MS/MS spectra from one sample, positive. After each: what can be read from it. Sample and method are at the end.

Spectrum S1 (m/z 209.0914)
#1 91.0546 = 84 (C7H7+)
#2 92.0581 = 39
#3 94.0652 = 100 (C6H8N+ (piece *c1ccccc1N))
#4 104.0493 = 54 (C7H6N+)
#5 117.0579 = 102
#6 118.0645 = 462 (C8H8N+ (C2H5NO3 lost))
#7 119.0666 = 66
#8 120.0435 = 338 (C7H6NO+ (piece *C(=O)c1ccccc1N))
#9 121.0459 = 51
#10 128.0497 = 87 (C9H6N+ (CH7NO3 lost))
#11 132.0436 = 423 (C8H6NO+ (C2H7NO2 lost))
#12 136.0746 = 144 (C8H10NO+ (piece *CC(=O)c1ccccc1N))
#13 137.0779 = 56
#14 146.0594 = 999 (C9H8NO+ (CH5NO2 lost))
#15 147.0619 = 103
#16 150.0541 = 40
#17 174.0531 = 212
#18 175.0561 = 34
Result: Putatively Kynurenine (C10H12N2O3, [M+H]+): c1ccc(C(=O)CC(N)C(=O)O)c(N)c1. Belongs to Organic oxygen compounds > Organooxygen compounds. RT = 0.5 min

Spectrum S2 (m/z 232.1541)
#1 85.0272 = 147 (C4H5O2+)
#2 103.0566 = 83
#3 124.9890 = 90
#4 128.0727 = 94
#5 129.0790 = 188
#6 137.0464 = 83
#7 141.0235 = 82
#8 144.1015 = 999 (C7H14NO2+ (C4H8O2 lost))
#9 145.1034 = 161
#10 163.9998 = 78
#11 164.2038 = 77
#12 173.0806 = 809 (C8H13O4+ (C3H9N lost))
#13 174.0831 = 212
#14 180.0889 = 95
#15 188.0921 = 108 (C8H14NO4+ (C3H8 lost))
#16 213.0644 = 86
#17 214.0154 = 81
#18 232.1532 = 829 (precursor)
Result: Composition C11H22NO4+; not identified further. RT = 0.7 min

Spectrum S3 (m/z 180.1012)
#1 93.0690 = 146 (C7H9+ (C3H5NO2 lost))
#2 100.9293 = 116
#3 103.0545 = 467 (C8H7+ (C2H7NO2 lost))
#4 104.0582 = 128
#5 105.0731 = 152
#6 107.0489 = 72 (C7H7O+ (C3H7NO lost))
#7 120.0087 = 73
#8 120.0801 = 999 (C8H10N+ (C2H4O2 lost))
#9 121.0865 = 175
#10 122.0647 = 73
#11 132.0759 = 172
#12 136.0827 = 75
#13 145.0192 = 93
#14 147.9555 = 87
#15 149.0104 = 72
#16 159.0645 = 80
#17 160.0730 = 204
#18 161.0758 = 77
Result: C10H14NO2+; most likely C10H13NO2 as [M+H]+. No structure assigned. RT = 1.5 min

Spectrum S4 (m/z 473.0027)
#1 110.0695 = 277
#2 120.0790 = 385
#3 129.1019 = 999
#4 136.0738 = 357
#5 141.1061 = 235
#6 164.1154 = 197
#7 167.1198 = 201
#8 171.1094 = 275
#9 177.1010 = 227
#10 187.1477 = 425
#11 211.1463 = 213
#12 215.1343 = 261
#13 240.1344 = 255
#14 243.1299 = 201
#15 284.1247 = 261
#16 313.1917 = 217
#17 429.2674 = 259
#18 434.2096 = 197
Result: Not annotated. RT = 3.1 min

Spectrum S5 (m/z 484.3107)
#1 141.1012 = 488 (C7H13N2O+)
#2 157.1349 = 118
#3 169.0968 = 940 (C8H13N2O2+)
#4 170.1010 = 168
#5 183.1482 = 434 (C10H19N2O+)
#6 185.1282 = 177 (C9H17N2O2+)
#7 203.1386 = 331 (C9H19N2O3+)
#8 211.1423 = 767
#9 212.1456 = 130
#10 254.1845 = 102 (C13H24N3O2+)
#11 274.1728 = 88
#12 282.1793 = 999 (C14H24N3O3+)
#13 283.1829 = 228
#14 367.2684 = 173 (C19H35N4O3+)
#15 371.2281 = 406 (C17H31N4O5+)
#16 372.2297 = 105
#17 395.2568 = 193
#18 484.3129 = 191 (precursor)
Result: C23H42N5O6+; most likely C23H41N5O6 as [M+H]+. No structure assigned. Class: Polypeptides. RT = 3.7 min

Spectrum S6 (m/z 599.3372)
#1 141.1013 = 403 (C7H13N2O+)
#2 157.1322 = 74 (C8H17N2O+)
#3 169.0964 = 999 (C8H13N2O2+)
#4 170.0994 = 122
#5 185.1268 = 113
#6 201.1216 = 381
#7 203.1384 = 250 (C9H19N2O3+)
#8 229.1179 = 171
#9 254.1843 = 79
#10 282.1799 = 339 (C14H24N3O3+)
#11 283.1830 = 75
#12 326.1692 = 317 (C15H24N3O5+)
#13 371.2266 = 551
#14 372.2295 = 154
#15 397.2063 = 233 (C18H29N4O6+)
#16 398.2081 = 71
#17 482.2966 = 70 (C23H40N5O6+)
#18 510.2891 = 75 (C24H40N5O7+ (C3H7NO2 lost))
Result: C27H47N6O9+; most likely C27H46N6O9 as [M+H]+. No structure assigned. Class: Polypeptides. RT = 3.9 min

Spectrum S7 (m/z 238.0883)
#1 105.0688 = 75 (C8H9+)
#2 107.0850 = 474 (C8H11+)
#3 108.0879 = 92
#4 119.0851 = 225 (C9H11+)
#5 120.0863 = 106
#6 130.0653 = 93 (C9H8N+)
#7 131.0725 = 87
#8 134.0956 = 999 (C9H12N+)
#9 135.1017 = 71
#10 145.0888 = 478 (C10H11N+•)
#11 146.0947 = 225
#12 149.0420 = 216 (C9H9S+ (C3H7NO2 lost))
#13 151.0582 = 193
#14 158.0964 = 176 (C11H12N+ (CH4O2S lost))
#15 159.1007 = 117
#16 175.0574 = 141 (C11H11S+ (CH5NO2 lost))
#17 192.0799 = 181
#18 238.0874 = 203 (precursor)
Result: C12H16NO2S+; most likely C12H15NO2S as [M+H]+. No structure assigned. RT = 4.2 min.
Structure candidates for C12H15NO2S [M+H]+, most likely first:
2-(3,4-dimethylphenyl)-1,3-thiazolidine-4-carboxylic acid, Cc1ccc(C2NC(C(=O)O)CS2)cc1C 0.16
2-(3,5-dimethylphenyl)-1,3-thiazolidine-4-carboxylic acid, Cc1cc(C)cc(C2NC(C(=O)O)CS2)c1 0.16
not listed 0.68

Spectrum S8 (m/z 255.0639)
#1 105.0681 = 66
#2 128.0627 = 75
#3 137.0214 = 215
#4 151.0550 = 70
#5 153.0646 = 71
#6 157.0629 = 68
#7 181.0637 = 124 (C13H9O+ (C2H2O3 lost))
#8 182.0684 = 76
#9 195.0372 = 75
#10 198.0663 = 53 (C13H10O2+•)
#11 199.0742 = 510 (C13H11O2+ (C2O2 lost))
#12 209.0607 = 73
#13 213.0459 = 62
#14 226.0603 = 58 (C14H10O3+•)
#15 227.0694 = 215 (C14H11O3+ (CO lost))
#16 228.0748 = 113
#17 237.0534 = 79 (C15H9O3+ (H2O lost))
#18 255.0645 = 999 (precursor)
Result: Composition C15H11O4+; not identified further. RT = 4.8 min.
Structure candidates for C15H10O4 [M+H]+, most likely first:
Hispidol, O=C1C(=Cc2ccc(O)cc2)Oc2cc(O)ccc21 0.28
Daidzein, O=c1c(-c2ccc(O)cc2)coc2cc(O)ccc12 0.21
O=C1C(=Cc2ccc(O)cc2)Oc2cccc(O)c21 0.05
not listed 0.46

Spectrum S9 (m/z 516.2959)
#1 126.0212 = 999 (C2H8NO3S+)
#2 135.1154 = 182 (C10H15+)
#3 145.1017 = 182
#4 147.1147 = 214
#5 159.1144 = 357
#6 161.1321 = 223 (C12H17+)
#7 177.1251 = 157
#8 185.1301 = 158
#9 199.1468 = 229 (C15H19+)
#10 208.0635 = 357 (C7H14NO4S+)
#11 309.2586 = 167 (C20H37S+)
#12 319.2397 = 277 (C24H31+)
#13 337.2517 = 546 (C24H33O+)
#14 338.2516 = 261
#15 355.2612 = 346 (C24H35O2+)
#16 462.2631 = 542
#17 463.2655 = 148
#18 480.2744 = 460 (C26H42NO5S+ (2 H2O lost))
Result: Level 3: C26H45NO7S | [M+H]+ | taurohyocholic acid or isomer | N(CCS(=O)(=O)O)C(=O)CCC(C)C1CCC2C3C(O)C(O)C4CC(O)CCC4(C)C3CCC12C. (Steroids and steroid derivatives). RT = 5.2 min

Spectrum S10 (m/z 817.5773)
#1 159.1166 = 59 (C12H15+)
#2 161.1316 = 27
#3 173.1321 = 21
#4 181.1197 = 21
#5 195.1376 = 23
#6 313.2141 = 26
#7 319.2401 = 36
#8 337.2498 = 149 (C24H33O+)
#9 338.2535 = 42
#10 343.2613 = 33
#11 355.2617 = 999 (C24H35O2+)
#12 356.2640 = 251
#13 357.2666 = 56
#14 373.2723 = 592 (C24H37O3+)
#15 374.2754 = 145
#16 391.2809 = 40
Result: Best ion formula, uncertain: C48H81O10+. RT = 6.2 min.
Structure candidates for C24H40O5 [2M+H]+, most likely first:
cholic acid, CC(CCC(=O)O)C1CCC2C3C(O)CC4CC(O)CCC4(C)C3CC(O)C12C 0.30
not listed 0.70

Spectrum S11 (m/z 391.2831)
#1 105.0694 = 115 (C8H9+)
#2 133.0993 = 201
#3 135.1153 = 252 (C10H15+)
#4 145.1006 = 173 (C11H13+)
#5 147.1159 = 264 (C11H15+)
#6 157.0993 = 127
#7 159.1162 = 389 (C12H15+)
#8 161.1314 = 318 (C12H17+)
#9 171.1161 = 117 (C13H15+)
#10 173.1306 = 234
#11 185.1297 = 162
#12 195.1355 = 127
#13 199.1473 = 137 (C15H19+)
#14 213.1637 = 164 (C16H21+)
#15 227.1769 = 157
#16 337.2506 = 299 (C24H33O+ (3 H2O lost))
#17 355.2613 = 999 (C24H35O2+ (2 H2O lost))
#18 356.2647 = 247
Result: C24H39O4+; most likely C24H38O4 as [M+H]+. No structure assigned. Class: Steroids and steroid derivatives. RT = 6.2 min.
Structure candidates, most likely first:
CC(CCC(=O)O)C1CCC2C3CC(=O)C4CC(O)CCC4(C)C3CCC12C as [M+H]+ 0.16
3beta,7beta-Dihydroxychol-5-en-24-oic Acid, CC(CCC(=O)O)C1CCC2C3C(O)C=C4CC(O)CCC4(C)C3CCC12C as [M+H]+ 0.06
Muricholic acid, CC(CCC(=O)O)C1CCC2C3C(O)C(O)C4CC(O)CCC4(C)C3CCC12C as [M+H-H2O]+ 0.04
12alpha-hydroxy-3-oxo-5beta-cholan-24-oate, CC(CCC(=O)O)C1CCC2C3CCC4CC(=O)CCC4(C)C3CC(O)C12C as [M+H]+ 0.04
not listed 0.70

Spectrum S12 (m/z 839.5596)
#1 101.0695 = 34
#2 110.0694 = 52
#3 120.0801 = 34
#4 129.1016 = 102
#5 136.0753 = 87
#6 169.1341 = 33
#7 201.1186 = 47
#8 244.1287 = 31
#9 310.1374 = 31
#10 355.2596 = 39 (C22H36NaO2+)
#11 373.2662 = 38
#12 431.2756 = 999
#13 432.2774 = 337
#14 433.2729 = 73
#15 449.2820 = 55
#16 485.2168 = 31
#17 632.9144 = 42
#18 633.4178 = 40
Result: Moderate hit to Muricholic acid, CC(CCC(=O)O)C1CCC2C3C(O)C(O)C4CC(O)CCC4(C)C3CCC12C; C24H40O5 as [2M+Na]+. The formula is firmer than the structure. The isomer 3a,4b,7a-trihydroxy-5b-cholanoic acid (CC(CCC(=O)O)C1CCC2C3C(O)CC4C(O)C(O)CCC4(C)C3CCC12C) fits about as well. RT = 6.2 min

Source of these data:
Organism or sample type: Mus musculus
MS platform: maXis
Preparation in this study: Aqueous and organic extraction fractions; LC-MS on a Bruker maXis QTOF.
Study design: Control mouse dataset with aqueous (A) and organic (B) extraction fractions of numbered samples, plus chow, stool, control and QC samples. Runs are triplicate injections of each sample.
Extract: aqueous
Dataset: Mouse dataset
Accession: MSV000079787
